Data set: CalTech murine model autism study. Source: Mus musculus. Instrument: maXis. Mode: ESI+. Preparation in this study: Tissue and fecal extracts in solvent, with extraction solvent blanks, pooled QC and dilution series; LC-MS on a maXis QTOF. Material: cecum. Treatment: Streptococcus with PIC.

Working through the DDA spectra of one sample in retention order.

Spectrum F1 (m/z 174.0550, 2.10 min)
128.0493	13	C9H6N+
132.0429	7
146.0599	100	C9H8NO+
147.0637	11
174.0560	9	C10H8NO2+ precursor
Interpretation: Composition C10H8NO2+; not identified further. Confidence 1.00.
Possible structures (probability): (2-oxo-2,3-dihydro-1H-indol-3-yl)acetic acid, O=C(O)CC1C(O)=Nc2ccccc21 as [M+H-H2O]+: 0.30; 2-quinolinecarboxylic acid, O=C(O)c1ccc2ccccc2n1 as [M+H]+: 0.10; N-Phenylmaleimide, O=C1C=CC(=O)N1c1ccccc1 as [M+H]+: 0.07; not listed: 0.53

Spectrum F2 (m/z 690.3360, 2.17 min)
212.0745	4
213.1226	100
214.1252	10
230.0866	7
248.0957	9
258.0765	3
283.1099	4
301.1193	7
311.1039	4
319.1342	4
329.1154	14
347.1268	8
365.1433	4
424.1905	6
442.1988	6
460.2150	6
478.2148	4
636.2991	10
672.3237	14	C37H41F3N7O2+
673.3406	5
690.3385	36	C37H43F3N7O3+ precursor
Interpretation: Ion C37H43F3N7O3+; neutral C37H42F3N7O3, RDBE 19; structure open.

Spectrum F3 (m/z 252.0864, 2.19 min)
94.0732	11
120.0806	41	C8H10N+
121.0448	11
121.1005	10	C9H13+
136.0036	10
137.1072	8
146.0604	41	C9H8NO+
147.0606	11
150.0601	7
158.0448	14	C6H8NO4+
161.0618	8
162.0667	9
166.0815	12
174.0511	15
188.0725	30
192.0645	8	C10H10NO3+
205.0845	9
206.0816	100	C11H12NO3+
207.0866	12
209.1295	9
234.0781	8	C12H12NO4+
252.0882	18	C12H14NO5+ precursor
Interpretation: C12H14NO5+; most likely C12H13NO5 as [M+H]+. No structure assigned. Confidence 0.82.

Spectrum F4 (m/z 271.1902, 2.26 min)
81.0705	10	C6H9+
95.0861	14	C7H11+
107.0850	11	C8H11+
119.0864	17	C9H11+
123.1144	7
135.1170	7	C10H15+
147.0443	12
173.1295	7
175.1127	6	C12H15O+
175.1492	8	C13H19+
189.1651	7	C14H21+
191.0709	11
191.1458	8
205.1617	9
217.1591	18	C15H21O+
223.1694	77	C14H23O2+
224.1719	14
235.1700	100	C15H23O2+
236.1730	18
241.1825	8
253.1794	26	C15H25O3+
254.1810	9
Interpretation: C15H27O4+; most likely C15H26O4 as [M+H]+. No structure assigned. Confidence 0.81.

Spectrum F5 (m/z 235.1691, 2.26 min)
81.0713	4
93.0692	4	C7H9+
95.0879	7
107.0850	9	C8H11+
119.0865	5	C9H11+
121.1023	10	C9H13+
131.0882	4
133.0987	10
134.1039	4
146.1082	4
147.1171	5	C11H15+
173.1322	14	C13H17+
175.1167	6
175.1471	16	C13H19+
189.1598	4
191.1425	7	C13H19O+
199.1466	6	C15H19+
201.1161	4
217.1592	19	C15H21O+
218.0794	4
218.1606	4
235.1687	100	C15H23O2+ precursor
Interpretation: Composition C15H23O2+; not identified further. Confidence 1.00.
